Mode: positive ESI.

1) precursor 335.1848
> 335.183 1.00 precursor
> 317.174 0.50 C19H25O4+ (H2O lost)
> 317.211 0.32
> 119.085 0.32 C9H11+
> 121.101 0.31
> 107.085 0.31 C8H11+
> 159.117 0.30 C12H15+ (C7H12O5 lost)
> 271.168 0.30 C18H23O2+ (CH2O2 + H2O lost)
> 109.101 0.29 C8H13+
> 95.085 0.29 C7H11+
> 289.179 0.28 C18H25O3+ (CH2O2 lost)
> 173.133 0.27 C13H17+ (C6H10O5 lost)
> 109.065 0.26 C7H9O+
> 133.101 0.26
Result: The ion is C19H27O5+. (p = 0.98). Observed at 486 s.

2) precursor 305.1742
> 305.172 1.00 precursor
> 287.163 0.47 C18H23O3+ (H2O lost)
> 259.168 0.19 C17H23O2+ (CH2O2 lost)
> 208.145 0.18
> 187.112 0.17 C13H15O+ (C5H10O3 lost)
> 245.153 0.16 C16H21O2+ (C2H4O2 lost)
> 159.117 0.16 C12H15+ (C6H10O4 lost)
> 241.158 0.14 C17H21O+ (CH2O2 + H2O lost)
> 107.085 0.13 C8H11+ (C10H14O4 lost)
> 227.143 0.13 C16H19O+ (C2H6O3 lost)
> 109.065 0.13 C7H9O+ (C11H16O3 lost)
> 269.153 0.12 C18H21O2+ (2 H2O lost)
> 151.075 0.12 C9H11O2+ (C9H14O2 lost)
> 119.085 0.12 C9H11+ (C9H14O4 lost)
Result: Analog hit: parthenolide | C=C1C(=O)OC2C1CCC(C)=CCCC1(C)OC21 | [M+H]+ | delta +56.0262 | +C3H4O. Likely C18H24O4, observed as [M+H]+. The link is tentative. Observed at 491 s.

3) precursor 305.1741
> 305.173 1.00 precursor
> 287.163 0.52 C18H23O3+ (H2O lost)
> 109.065 0.35 C7H9O+ (C11H16O3 lost)
> 107.085 0.25 C8H11+ (C10H14O4 lost)
> 287.199 0.24
> 151.075 0.22 C9H11O2+ (C9H14O2 lost)
> 245.153 0.20 C16H21O2+ (C2H4O2 lost)
> 259.168 0.19 C17H23O2+ (CH2O2 lost)
> 173.132 0.18 C13H17+ (C5H8O4 lost)
> 119.085 0.18 C9H11+ (C9H14O4 lost)
> 159.117 0.17 C12H15+ (C6H10O4 lost)
> 145.101 0.17
> 185.132 0.16 C14H17+ (C4H8O4 lost)
> 241.158 0.16 C17H21O+ (CH2O2 + H2O lost)
Result: The ion is C18H25O4+. (p = 1.00). Observed at 485 s.

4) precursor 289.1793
> 289.179 1.00 precursor
> 271.169 0.79 C18H23O2+ (H2O lost)
> 229.158 0.32 C16H21O+ (C2H4O2 lost)
> 145.101 0.25
> 151.075 0.25 C9H11O2+ (C9H14O lost)
> 187.111 0.24 C13H15O+ (C5H10O2 lost)
> 243.174 0.24 C17H23O+ (CH2O2 lost)
> 159.117 0.21 C12H15+ (C6H10O3 lost)
> 109.065 0.20 C7H9O+ (C11H16O2 lost)
> 271.133 0.19
> 133.101 0.18
> 119.085 0.18 C9H11+ (C9H14O3 lost)
> 171.117 0.17 C13H15+ (C5H10O3 lost)
> 185.132 0.17 C14H17+ (C4H8O3 lost)
Result: The ion is C18H25O3+. (p = 1.00). Observed at 492 s.

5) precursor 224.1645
> 224.164 1.00 precursor
> 206.154 0.70 C13H20NO+ (H2O lost)
> 164.107 0.22 C10H14NO+ (C3H8O lost)
> 138.091 0.10 C8H12NO+ (C5H10O lost)
> 178.122 0.04 C11H16NO+ (C2H6O lost)
> 152.107 0.04 C9H14NO+ (C4H8O lost)
> 110.060 0.04 C6H8NO+ (C7H14O lost)
> 163.099 0.03
> 150.091 0.02
Result: Ion C13H22NO2+, likely [M+H]+ of C13H21NO2; structure open. (p = 0.85). Observed at 489 s.

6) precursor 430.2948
> 430.294 1.00 precursor
> 96.081 0.95 C6H10N+
> 112.076 0.89 C6H10NO+
> 109.065 0.18 C7H9O+
> 95.049 0.17 C6H7O+
> 93.070 0.15 C7H9+
> 121.065 0.12 C8H9O+
> 81.034 0.12 C5H5O+
> 107.085 0.12 C8H11+
> 124.076 0.10 C7H10NO+
> 81.070 0.10 C6H9+
> 119.085 0.10 C9H11+
> 121.101 0.10
> 109.101 0.09 C8H13+
Result: The ion is C26H40NO4+. (p = 1.00). Observed at 491 s.

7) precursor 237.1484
> 219.138 1.00 C14H19O2+ (H2O lost)
> 191.143 0.97 C13H19O+ (CH2O2 lost)
> 237.148 0.32 precursor
> 177.091 0.25 C11H13O2+ (C3H8O lost)
> 201.127 0.19 C14H17O+ (2 H2O lost)
> 179.106 0.17 C11H15O2+ (C3H6O lost)
> 107.085 0.17 C8H11+ (C6H10O3 lost)
> 195.138 0.15 C12H19O2+ (C2H2O lost)
> 173.132 0.15 C13H17+ (CH2O2 + H2O lost)
> 121.101 0.13
> 177.127 0.13 C12H17O+ (C2H4O2 lost)
> 149.096 0.11 C10H13O+ (C4H8O2 lost)
> 149.132 0.11 C11H17+ (C3H4O3 lost)
> 109.101 0.10 C8H13+ (C6H8O3 lost)
Result: Ion C14H21O3+, likely [M+H]+ of C14H20O3; structure open. (p = 0.83). Observed at 490 s.
Structure candidates for C14H20O3 [M+H]+, most likely first: CC(=O)C=C(C)C12OOC(C=C1C)CC2(C)C, p=18%; foedanolide, CCCCC1C(=O)C(C)=C(C)C12CCC(=O)O2, p=4%; other, p=78%

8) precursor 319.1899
> 319.189 1.00 precursor
> 301.179 0.55 C19H25O3+ (H2O lost)
> 283.168 0.28 C19H23O2+ (2 H2O lost)
> 145.101 0.22
> 121.065 0.20 C8H9O+ (C11H18O3 lost)
> 273.185 0.19 C18H25O2+ (CH2O2 lost)
> 119.085 0.19 C9H11+
> 95.085 0.18 C7H11+
> 107.085 0.18 C8H11+
> 81.070 0.17 C6H9+
> 301.142 0.17
> 171.116 0.17 C13H15+ (C6H12O4 lost)
> 157.101 0.17 C12H13+ (C7H14O4 lost)
> 131.085 0.16 C10H11+ (C9H16O4 lost)
Result: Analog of 3,8,12,16-tetramethyl-7,18-dioxatricyclo[13.3.0.06,8]octadeca-2,11,15-trien-17-one (CC1=CCCC2(C)OC2CCC(C)=CC2OC(=O)C(C)=C2CC1); mass difference +1.9793, +O -CH2. That gives C19H26O4 ([M+H]+). The formula is firmer than the structure. Observed at 490 s.
